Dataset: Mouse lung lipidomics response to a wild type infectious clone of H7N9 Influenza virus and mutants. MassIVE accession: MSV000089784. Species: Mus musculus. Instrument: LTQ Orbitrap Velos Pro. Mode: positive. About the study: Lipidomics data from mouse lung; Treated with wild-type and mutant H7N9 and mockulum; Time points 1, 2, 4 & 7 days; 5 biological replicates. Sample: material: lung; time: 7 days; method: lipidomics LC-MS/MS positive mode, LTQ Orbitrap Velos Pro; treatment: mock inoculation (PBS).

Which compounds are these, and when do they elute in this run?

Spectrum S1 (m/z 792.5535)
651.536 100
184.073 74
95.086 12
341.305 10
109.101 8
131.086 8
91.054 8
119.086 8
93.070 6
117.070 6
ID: The ion is C45H79NO8P+. Class: Glycerophospholipids. It comes off at 55.84 min.
Peak formulas, by exact mass: 651.536 = C43H71O4+ | 341.305 = C21H41O3+ | 184.073 = C5H15NO4P+ | 131.086 = C10H11+ | 119.086 = C9H11+ | 117.070 = C9H9+ | 109.101 = C8H13+ | 95.086 = C7H11+ | 93.070 = C7H9+ | 91.054 = C7H7+

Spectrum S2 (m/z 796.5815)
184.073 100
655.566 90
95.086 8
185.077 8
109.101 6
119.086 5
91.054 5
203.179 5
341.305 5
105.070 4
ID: The ion is C45H83NO8P+. Class: Glycerophospholipids. It comes off at 57.87 min.
Peak formulas, by exact mass: 655.566 = C43H75O4+ | 341.305 = C21H41O3+ | 203.179 = C15H23+ | 184.073 = C5H15NO4P+ | 119.086 = C9H11+ | 109.101 = C8H13+ | 105.070 = C8H9+ | 95.086 = C7H11+ | 91.054 = C7H7+

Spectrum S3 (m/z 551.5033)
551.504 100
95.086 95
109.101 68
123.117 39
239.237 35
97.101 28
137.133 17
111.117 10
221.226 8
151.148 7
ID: The ion is C35H67O4+. Class: Glycerolipids. It comes off at 46.55 min.
Peak formulas, by exact mass: 551.504 = precursor | 239.237 = C16H31O+ | 221.226 = C16H29+ | 151.148 = C11H19+ | 137.133 = C10H17+ | 123.117 = C9H15+ | 111.117 = C8H15+ | 109.101 = C8H13+ | 97.101 = C7H13+ | 95.086 = C7H11+

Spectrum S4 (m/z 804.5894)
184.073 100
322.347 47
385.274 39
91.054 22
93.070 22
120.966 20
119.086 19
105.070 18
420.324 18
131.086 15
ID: The ion is C47H83NO7P+. Class: Glycerophospholipids. It comes off at 59.89 min.
Peak formulas, by exact mass: 420.324 = C22H47NO4P+ | 385.274 = C25H37O3+ | 322.347 = C22H44N+ | 184.073 = C5H15NO4P+ | 131.086 = C10H11+ | 119.086 = C9H11+ | 105.070 = C8H9+ | 93.070 = C7H9+ | 91.054 = C7H7+

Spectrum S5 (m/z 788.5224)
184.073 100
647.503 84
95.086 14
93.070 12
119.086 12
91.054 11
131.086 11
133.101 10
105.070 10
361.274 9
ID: The ion is C45H75NO8P+. Class: Glycerophospholipids. It comes off at 48.80 min.
Peak formulas, by exact mass: 647.503 = C43H67O4+ | 361.274 = C23H37O3+ | 184.073 = C5H15NO4P+ | 133.101 = C10H13+ | 131.086 = C10H11+ | 119.086 = C9H11+ | 105.070 = C8H9+ | 95.086 = C7H11+ | 93.070 = C7H9+ | 91.054 = C7H7+

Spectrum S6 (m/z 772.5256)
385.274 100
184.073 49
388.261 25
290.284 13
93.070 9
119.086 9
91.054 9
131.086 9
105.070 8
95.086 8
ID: The ion is C45H75NO7P+. Class: Glycerophospholipids. It comes off at 51.26 min.
Peak formulas, by exact mass: 388.261 = C20H39NO4P+ | 385.274 = C25H37O3+ | 290.284 = C20H36N+ | 184.073 = C5H15NO4P+ | 131.086 = C10H11+ | 119.086 = C9H11+ | 105.070 = C8H9+ | 95.086 = C7H11+ | 93.070 = C7H9+ | 91.054 = C7H7+

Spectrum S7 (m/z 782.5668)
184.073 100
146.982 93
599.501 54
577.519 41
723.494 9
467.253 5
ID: The ion is C42H82NNaO8P+. Class: Glycerophospholipids. It comes off at 56.21 min.
Peak formulas, by exact mass: 723.494 = C39H73NaO8P+ | 599.501 = C37H68NaO4+ | 467.253 = C23H41NaO6P+ | 146.982 = C2H5NaO4P+

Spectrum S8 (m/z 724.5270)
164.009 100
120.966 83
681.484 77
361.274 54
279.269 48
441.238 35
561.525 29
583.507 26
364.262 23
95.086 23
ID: The ion is C39H76NNaO7P+. Class: Glycerophospholipids. It comes off at 57.98 min.
Peak formulas, by exact mass: 681.484 = C37H71NaO7P+ | 583.507 = C37H68NaO3+ | 441.238 = C21H39NaO6P+ | 361.274 = C23H37O3+ | 279.269 = C19H35O+ | 164.009 = C2H8NNaO4P+ | 95.086 = C7H11+

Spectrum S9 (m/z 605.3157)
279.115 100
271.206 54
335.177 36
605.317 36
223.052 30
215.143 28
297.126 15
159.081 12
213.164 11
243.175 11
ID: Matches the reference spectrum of Bis (2,4-di-tert-butylphenyl) pentaerythritol diphosphite. Formula C33H50O6P2, ion [M+H]+, structure CC(C)(C)c1ccc(OP2OCC3(CO2)COP(Oc2ccc(C(C)(C)C)cc2C(C)(C)C)OC3)c(C(C)(C)C)c1. It comes off at 56.16 min.
Peak formulas, by exact mass: 605.317 = precursor | 335.177 = C19H28O3P+ | 279.115 = C15H20O3P+ | 271.206 = C19H27O+ | 243.175 = C17H23O+ | 223.052 = C11H12O3P+ | 215.143 = C15H19O+ | 213.164 = C16H21+ | 159.081 = C11H11O+

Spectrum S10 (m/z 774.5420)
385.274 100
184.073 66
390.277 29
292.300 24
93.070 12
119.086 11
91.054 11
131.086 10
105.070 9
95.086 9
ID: The ion is C45H77NO7P+. Class: Glycerophospholipids. It comes off at 53.87 min.
Peak formulas, by exact mass: 390.277 = C20H41NO4P+ | 385.274 = C25H37O3+ | 292.300 = C20H38N+ | 184.073 = C5H15NO4P+ | 131.086 = C10H11+ | 119.086 = C9H11+ | 105.070 = C8H9+ | 95.086 = C7H11+ | 93.070 = C7H9+ | 91.054 = C7H7+

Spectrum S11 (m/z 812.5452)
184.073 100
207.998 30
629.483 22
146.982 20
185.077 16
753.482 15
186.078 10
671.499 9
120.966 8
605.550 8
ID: [M+H]+ of PS 38:4, C44H78NO10P. It comes off at 53.47 min.
Peak formulas, by exact mass: 605.550 = C39H73O4+ | 184.073 = C5H15NO4P+

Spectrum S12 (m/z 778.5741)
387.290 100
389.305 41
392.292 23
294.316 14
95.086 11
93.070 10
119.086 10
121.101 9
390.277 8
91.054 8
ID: The ion is C45H81NO7P+. Class: Glycerophospholipids. It comes off at 57.95 min.
Peak formulas, by exact mass: 392.292 = C20H43NO4P+ | 390.277 = C20H41NO4P+ | 389.305 = C25H41O3+ | 387.290 = C25H39O3+ | 294.316 = C20H40N+ | 121.101 = C9H13+ | 119.086 = C9H11+ | 95.086 = C7H11+ | 93.070 = C7H9+ | 91.054 = C7H7+

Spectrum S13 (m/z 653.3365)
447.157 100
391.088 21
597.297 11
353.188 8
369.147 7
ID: Best formula C36H41FN8O3 as [M+H]+; not identified further. It comes off at 45.48 min.
Peak formulas, by exact mass: 597.297 = C34H38FN6O3+ | 391.088 = C25H12FN2O2+ | 353.188 = C19H22FN6+

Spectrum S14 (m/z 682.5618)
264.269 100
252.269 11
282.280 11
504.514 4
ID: C40H76NO7+; most likely C40H77NO8 as [M+H-H2O]+. No structure assigned. Class: Sphingolipids. It comes off at 51.11 min.
Peak formulas, by exact mass: 504.514 = C34H66NO+ | 282.280 = C18H36NO+ | 264.269 = C18H34N+ | 252.269 = C17H34N+

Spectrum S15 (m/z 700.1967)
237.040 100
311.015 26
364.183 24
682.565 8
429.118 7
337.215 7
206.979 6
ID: Level 4: C32H37ClF2NO12+. It comes off at 56.52 min.
Peak formulas, by exact mass: 206.979 = C2H4FO10+

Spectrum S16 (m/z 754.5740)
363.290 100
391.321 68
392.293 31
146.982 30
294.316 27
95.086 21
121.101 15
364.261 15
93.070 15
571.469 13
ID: The ion is C43H81NO7P+. Class: Glycerophospholipids. It comes off at 59.90 min.
Peak formulas, by exact mass: 392.293 = C20H43NO4P+ | 391.321 = C25H43O3+ | 364.261 = C18H39NO4P+ | 363.290 = C23H39O3+ | 294.316 = C20H40N+ | 121.101 = C9H13+ | 95.086 = C7H11+ | 93.070 = C7H9+

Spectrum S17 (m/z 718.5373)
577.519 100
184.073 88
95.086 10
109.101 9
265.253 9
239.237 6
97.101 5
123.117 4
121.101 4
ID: The ion is C39H77NO8P+. Class: Glycerophospholipids. It comes off at 55.84 min.
Peak formulas, by exact mass: 577.519 = C37H69O4+ | 265.253 = C18H33O+ | 239.237 = C16H31O+ | 184.073 = C5H15NO4P+ | 123.117 = C9H15+ | 121.101 = C9H13+ | 109.101 = C8H13+ | 97.101 = C7H13+ | 95.086 = C7H11+

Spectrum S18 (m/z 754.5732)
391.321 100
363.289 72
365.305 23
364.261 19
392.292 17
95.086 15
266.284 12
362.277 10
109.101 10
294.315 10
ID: [M+H]+ of PE O-38:4, C43H80NO7P. It comes off at 58.81 min.
Peak formulas, by exact mass: 392.292 = C20H43NO4P+ | 391.321 = C25H43O3+ | 365.305 = C23H41O3+ | 364.261 = C18H39NO4P+ | 363.289 = C23H39O3+ | 294.315 = C20H40N+ | 266.284 = C18H36N+ | 109.101 = C8H13+ | 95.086 = C7H11+

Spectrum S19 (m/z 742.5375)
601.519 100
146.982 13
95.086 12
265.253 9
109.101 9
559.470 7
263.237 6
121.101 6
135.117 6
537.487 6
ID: The ion is C41H77NO8P+. Class: Glycerophospholipids. It comes off at 53.43 min.
Peak formulas, by exact mass: 601.519 = C39H69O4+ | 537.487 = C34H65O4+ | 265.253 = C18H33O+ | 263.237 = C18H31O+ | 135.117 = C10H15+ | 121.101 = C9H13+ | 109.101 = C8H13+ | 95.086 = C7H11+
